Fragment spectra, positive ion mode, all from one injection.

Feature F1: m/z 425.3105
81.070 28 C6H9+
85.065 40 C5H9O+
99.081 100 C6H11O+
115.076 12 C6H11O2+
117.091 27 C6H13O2+
143.107 14 C8H15O2+
155.106 15 C9H15O2+
157.123 35 C9H17O2+
215.164 11 C12H23O3+
425.310 11 C21H45O8+ (precursor)
What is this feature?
Ion C21H45O8+, likely [M+H]+ of C21H44O8; structure open. Estimated probability 0.90. RT 7.3 min.

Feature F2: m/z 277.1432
123.042 11
173.096 18 C12H13O+
175.076 13 C11H11O2+
203.144 11 C14H19O+ loss of C2H2O3
209.081 13 C11H13O4+ loss of C5H8
213.127 19 C15H17O+ loss of CH2O2 + H2O
219.102 17 C13H15O3+ loss of C3H6O
231.138 100 C15H19O2+ loss of CH2O2
259.133 88 C16H19O3+ loss of H2O
277.143 62 C16H21O4+ (precursor)
Annotation?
Ion formula C16H21O4+; adduct and structure open. Estimated probability 1.00. RT 8.3 min.

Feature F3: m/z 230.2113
83.086 42 C6H11+
86.097 39
95.086 52 C7H11+
97.102 43 C7H13+
107.086 35 C8H11+
121.101 49 C9H13+
135.117 34 C10H15+ loss of C3H13NO2
177.164 100 C13H21+ loss of 2 H2O + NH3
195.138 45
195.174 61 C13H23O+ loss of H2O + NH3
What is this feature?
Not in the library, but it fragments like delta-Tridecalactone (CCCCCCCCC1CCCC(=O)O1) offset by +17.0265 = +H3N. (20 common, 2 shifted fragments) That gives C13H28NO2+. The scaffold is a hypothesis. RT 7.6 min.

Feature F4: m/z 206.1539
100.076 26 C5H10NO+
105.070 4 C8H9+
133.065 95 C9H9O+ loss of C4H11N
206.154 100 C13H20NO+ (precursor)
Best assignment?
Ion C13H20NO+, likely [M+H]+ of C13H19NO; structure open. Class: Benzene and substituted derivatives. Estimated probability 0.99. RT 8.4 min.

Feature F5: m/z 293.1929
83.086 2
111.117 55 C8H15+
139.021 47 C7H7OS+
143.089 1
147.081 2
167.053 6 C9H11OS+
181.068 18 C10H13OS+
195.084 38 C11H15OS+ loss of C7H14
223.115 8 C13H19OS+ loss of C5H10
293.194 100 C18H29OS+ (precursor)
What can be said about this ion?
Ion formula C18H29OS+; adduct and structure open. Estimated probability 0.99. RT 7.6 min.

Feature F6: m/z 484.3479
81.071 9 C6H9+
89.060 38 C4H9O2+
133.086 20 C6H13O3+
149.132 24 C11H17+
167.143 19 C11H19O+
177.112 8 C8H17O4+
211.169 100 C13H23O2+
229.180 22 C13H25O3+
273.207 13
449.310 23 C23H45O8+ loss of H2O + NH3
Which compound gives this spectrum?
Ion C23H50NO9+, likely [M+NH4]+ of C23H46O9; structure open. Estimated probability 0.98. RT 8.2 min.

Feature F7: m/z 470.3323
87.045 100 C4H7O2+
99.081 6 C6H11O+
115.076 9 C6H11O2+
117.091 51 C6H13O2+
145.086 29 C7H13O3+
175.133 18 C9H19O3+
233.175 12 C12H25O4+
371.709 3
443.411 3
453.312 3
What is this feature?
Ion C22H48NO9+, likely [M+NH4]+ of C22H44O9; structure open. Estimated probability 0.97. RT 8.5 min.

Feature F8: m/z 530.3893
89.060 53 C4H9O2+
99.081 5 C6H11O+
101.060 8 C5H9O2+
115.076 8 C6H11O2+
117.091 100 C6H13O2+
147.102 16 C7H15O3+
175.133 47 C9H19O3+
205.144 8 C10H21O4+
233.175 12 C12H25O4+
513.364 8 C25H53O10+ loss of NH3
Identity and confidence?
Ion C25H56NO10+, likely [M+NH4]+ of C25H52O10; structure open. Estimated probability 0.97. RT 7.2 min.
Chance of each structure for C25H52O10 [M+NH4]+: CC(CO)OCC(C)OCC(C)OCC(C)OCC(C)OCC(C)OCC(C)OCCOCCO (in silico) (0.13); COCC(O)COC(C)COC(C)COC(C)COC(C)COC(C)COC(C)COC(C)CO (0.09); CCOCCOCC(O)COC(C)COC(C)COC(C)COC(C)COC(C)COC(C)CO (0.04); other (0.74)

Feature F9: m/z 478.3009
101.060 9 C5H9O2+
111.044 13 C6H7O2+
129.055 16 C6H9O3+
147.066 13 C6H11O4+
201.113 12 C10H17O4+
215.128 100 C11H19O4+
287.186 12 C15H27O5+
415.234 42 C21H35O8+ loss of C2H9NO
437.126 10
455.135 22
What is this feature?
Ion C23H44NO9+, likely [M+NH4]+ of C23H40O9; structure open. Estimated probability 0.95. RT 8.0 min.

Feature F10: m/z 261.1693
81.070 2
83.050 9 C5H7O+
101.060 60 C5H9O2+
111.044 69 C6H7O2+
129.055 100 C6H9O3+
147.065 87 C6H11O4+
171.102 21 C9H15O3+ loss of C4H10O2
189.112 6 C9H17O4+ loss of C4H8O
243.137 3
What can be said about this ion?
Ion C13H25O5+, likely [M+H]+ of C13H24O5; structure open. Estimated probability 0.99. RT 7.4 min.

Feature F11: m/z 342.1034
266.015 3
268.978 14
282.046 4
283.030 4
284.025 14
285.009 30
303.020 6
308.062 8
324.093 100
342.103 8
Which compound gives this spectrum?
Unassigned. RT 7.7 min.

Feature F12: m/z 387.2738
81.071 26 C6H9+
85.102 29 C6H13+
93.070 28 C7H9+
95.086 34 C7H11+
107.086 23 C8H11+
113.096 31 C7H13O+
121.101 36 C9H13+
139.112 32 C9H15O+
277.216 100 C18H29O2+
295.227 46 C18H31O3+ loss of C3H8O3
Annotation?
Ion formula C21H39O6+; adduct and structure open. Estimated probability 0.97. RT 7.6 min.

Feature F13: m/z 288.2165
109.101 76 C8H13+
115.076 21 C6H11O2+
119.086 20 C9H11+
149.132 100 C11H17+
189.164 38 C14H21+ loss of CH9NO4
217.159 42 C15H21O+ loss of H9NO3
225.185 24 C14H25O2+ loss of CH5NO2
235.169 36 C15H23O2+ loss of 2 H2O + NH3
253.180 52 C15H25O3+ loss of H2O + NH3
271.190 24 C15H27O4+ loss of NH3
What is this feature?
Ion C15H30NO4+, likely [M+NH4]+ of C15H26O4; structure open. Estimated probability 0.98. RT 7.7 min.

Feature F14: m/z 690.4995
83.086 16 C6H11+
87.045 9 C4H7O2+
89.060 100 C4H9O2+
95.086 14 C7H11+
97.102 28 C7H13+
115.076 9 C6H11O2+
117.091 40 C6H13O2+
133.086 55 C6H13O3+
175.133 9 C9H19O3+
177.113 16 C8H17O4+
Identity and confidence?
Ion C33H72NO13+, likely [M+NH4]+ of C33H68O13; structure open. Class: Organooxygen compounds. Estimated probability 0.93. RT 8.5 min.
Chance of each structure for C33H68O13 [M+NH4]+: OCCCCCCCCCCCOCCOCCOCCOCCOCCOCCOCCOCCOCCOCCOCCO (in silico) (0.11); other (0.89)

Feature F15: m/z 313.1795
81.070 4 C6H9+
95.086 5 C7H11+
157.101 5 C12H13+
159.080 60 C11H11O+
185.096 23 C13H13O+
252.151 5
267.174 8 C19H23O+ loss of CH2O2
277.216 5
295.226 6
313.180 100 C20H25O3+ (precursor)
What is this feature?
Ion formula C20H25O3+; adduct and structure open. Estimated probability 0.99. RT 8.1 min.

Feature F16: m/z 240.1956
81.071 26 C6H9+
95.086 37 C7H11+
97.102 18 C7H13+
107.086 15 C8H11+
109.101 14 C8H13+
121.102 24 C9H13+
138.128 15 C9H16N+
177.164 20 C13H21+ loss of CH5NO2
194.190 59 C13H24N+ loss of CH2O2
240.196 100 C14H26NO2+ (precursor)
Annotation?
Ion formula C14H26NO2+; adduct and structure open. Estimated probability 1.00. RT 8.1 min.

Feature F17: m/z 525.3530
76.040 8 C2H6NO2+
158.081 10 C7H12NO3+
209.132 14 C16H17+
213.164 8 C16H21+
227.144 10 C16H19O+
319.242 23
337.252 45
412.285 100 C26H38NO3+
430.295 39 C26H40NO4+ loss of C2H9NO3
448.306 9 C26H42NO5+ loss of C2H7NO2
Identity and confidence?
Ion C28H49N2O7+, likely [M+NH4]+ of C28H45NO7; structure open. Class: Steroids and steroid derivatives. Estimated probability 0.96. RT 7.9 min.

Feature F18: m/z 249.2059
97.102 20 C7H13+
115.112 100 C7H15O+
117.091 77 C6H13O2+
123.081 6 C8H11O+
145.101 6
173.154 93 C10H21O2+ loss of C3H8O2
189.092 9
203.144 8
231.138 17
249.206 7 C13H29O4+ (precursor)
What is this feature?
Ion C13H29O4+, likely [M+H]+ of C13H28O4; structure open. Class: Organooxygen compounds. Estimated probability 0.98. RT 8.1 min.

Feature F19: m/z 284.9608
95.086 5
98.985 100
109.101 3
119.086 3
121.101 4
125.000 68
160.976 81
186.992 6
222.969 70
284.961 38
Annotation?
[M+H]+ of C6H12Cl3O4P. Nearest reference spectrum Tris(2-chloroethyl) phosphate, O=P(OCCCl)(OCCCl)OCCCl; the fit is partial, so an isomer is as likely. Belongs to Organic acids and derivatives / Organic phosphoric acids and derivatives. RT 7.3 min.

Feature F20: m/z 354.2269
95.086 4 C7H11+
227.179 19 C17H23+
245.190 6 C17H25O+
255.174 5
273.185 100 C18H25O2+ loss of CH7NO3
291.195 26 C18H27O3+ loss of CH5NO2
301.179 7
319.190 37 C19H27O4+ loss of H2O + NH3
337.201 8 C19H29O5+ loss of NH3
354.229 6 C19H32NO5+ (precursor)
What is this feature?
Ion formula C19H32NO5+; adduct and structure open. Estimated probability 1.00. RT 7.8 min.

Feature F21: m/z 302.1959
95.086 23 C7H11+
97.065 82 C6H9O+
99.045 100 C5H7O2+
101.060 29 C5H9O2+
107.086 21 C8H11+
113.060 31 C6H9O2+
125.096 23 C8H13O+
127.076 34 C7H11O2+
157.086 24 C8H13O3+
167.107 34 C10H15O2+
What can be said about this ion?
Ion formula C15H28NO5+; adduct and structure open. Estimated probability 0.98. RT 7.6 min.

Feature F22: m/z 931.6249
76.040 6 C2H6NO2+
158.081 7 C7H12NO3+
209.133 12 C16H17+
227.143 7 C16H19O+
319.242 21 C24H31+
337.252 42 C24H33O+
412.285 100 C26H38NO3+
430.295 44 C26H40NO4+
448.305 13 C26H42NO5+
466.315 7
Best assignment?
Ion formula C52H87N2O12+; adduct and structure open. Class: Steroids and steroid derivatives. Estimated probability 1.00. RT 7.8 min.
Chance of each structure for C26H43NO6 [2M+H]+: glycocholic acid, CC(CCC(=O)NCC(=O)O)C1CCC2C3C(O)CC4CC(O)CCC4(C)C3CC(O)C12C (0.30); CC(CCC(=O)NCC(=O)O)C1CCC2C3(O)CCC4CC(O)CCC4(C)C3CC(O)C12C (0.08); glycohyocholic acid, CC(CCC(=O)NCC(=O)O)C1CCC2C3C(O)C(O)C4CC(O)CCC4(C)C3CCC12C (0.05); other (0.57)

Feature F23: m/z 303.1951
85.065 7 C5H9O+
105.034 10 C7H5O+
171.080 62 C12H11O+
227.143 43 C16H19O+ loss of C3H8O2
229.122 22 C15H17O2+ loss of C4H10O
249.985 19
261.112 7
267.174 14 C19H23O+ loss of 2 H2O
285.185 21 C19H25O2+ loss of H2O
303.196 100 C19H27O3+ (precursor)
Identity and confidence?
Ion formula C19H27O3+; adduct and structure open. Estimated probability 1.00. RT 7.2 min.

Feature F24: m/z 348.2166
81.070 10 C6H9+
95.086 13 C7H11+
109.102 6 C8H13+
113.096 79 C7H13O+
133.101 6 C10H13+
149.132 6 C11H17+
195.138 14 C12H19O2+
267.174 14 C19H23O+ loss of CH7NO3
277.216 11 C18H29O2+ loss of C2HNO2
313.179 100 C20H25O3+ loss of H2O + NH3
What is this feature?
Ion C20H30NO4+, likely [M+NH4]+ of C20H26O4; structure open. Estimated probability 0.92. RT 7.6 min.

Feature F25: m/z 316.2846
81.070 59 C6H9+
83.086 32 C6H11+
95.086 66 C7H11+
97.102 32 C7H13+
109.102 74 C8H13+
121.101 33 C9H13+
123.117 35 C9H15+
245.226 50 C18H29+ loss of H9NO3
263.237 100 C18H31O+ loss of 2 H2O + NH3
280.263 96 C18H34NO+ loss of 2 H2O
Annotation?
Ion C18H38NO3+, likely [M+H]+ of C18H37NO3; structure open. Class: Fatty Acyls. Estimated probability 0.95. RT 8.3 min.

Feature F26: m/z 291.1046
148.088 1
149.096 3 C10H13O+
171.026 1
189.037 2
197.063 5 C10H13O2S+ loss of C6H6O
199.021 4
217.032 62 C12H9O2S+ loss of C4H10O
259.078 1
273.094 60 C16H17O2S+ loss of H2O
291.105 100 C16H19O3S+ (precursor)
Which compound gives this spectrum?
Best ion formula, uncertain: C16H19O3S+. Estimated probability 0.79. RT 7.7 min.

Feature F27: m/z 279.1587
95.086 10 C7H11+
111.081 12 C7H11O+
123.081 11 C8H11O+
149.023 10 C8H5O3+
151.075 27 C9H11O2+
193.086 15 C11H13O3+ loss of C5H10O
211.097 12 C11H15O4+ loss of C5H8
233.153 24 C15H21O2+ loss of CH2O2
261.148 27 C16H21O3+ loss of H2O
279.158 100 C16H23O4+ (precursor)
Identity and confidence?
Ion formula C16H23O4+; adduct and structure open. Estimated probability 1.00. RT 7.5 min.

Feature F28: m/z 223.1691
95.086 33 C7H11+
107.086 52 C8H11+
109.102 82 C8H13+
121.101 27 C9H13+
147.117 22 C11H15+ loss of C3H8O2
161.133 23 C12H17+ loss of C2H6O2
163.148 100 C12H19+ loss of C2H4O2
165.128 23 C11H17O+ loss of C3H6O
205.158 33 C14H21O+ loss of H2O
223.169 38 C14H23O2+ (precursor)
What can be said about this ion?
Ion formula C14H23O2+; adduct and structure open. Estimated probability 1.00. RT 8.4 min.

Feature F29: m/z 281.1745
95.086 28 C7H11+
109.102 39 C8H13+
137.096 75 C9H13O+
189.164 34 C14H21+ loss of C2H4O4
195.081 31
235.169 36 C15H23O2+ loss of CH2O2
237.127 70
245.154 100 C16H21O2+ loss of 2 H2O
263.165 64 C16H23O3+ loss of H2O
281.175 36 C16H25O4+ (precursor)
Best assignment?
Ion formula C16H25O4+; adduct and structure open. Estimated probability 1.00. RT 8.4 min.

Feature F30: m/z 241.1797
95.086 28 C7H11+
99.044 21 C5H7O2+
107.086 47 C8H11+
109.102 100 C8H13+
121.101 26 C9H13+
147.117 17 C11H15+ loss of C3H10O3
161.132 17 C12H17+ loss of C2H8O3
163.148 77 C12H19+ loss of C2H6O3
205.159 38 C14H21O+ loss of 2 H2O
223.169 56 C14H23O2+ loss of H2O
What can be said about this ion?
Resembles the [M+H]+ spectrum of 7-methylidene-10-oxo-4-propan-2-ylundec-5-enoic acid (C=C(C=CC(CCC(=O)O)C(C)C)CCC(C)=O, m/z 253.1798); the precursor differs by -C. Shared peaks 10, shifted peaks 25. Ion C14H25O3+, neutral C14H24O3. The link is tentative. RT 8.4 min.

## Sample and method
Instrument: Q Exactive
Run type: blank
Method: C18 reverse phase, Q Exactive
Project: DOM samples from Aruba 2019
Tags: dissolved organic matter
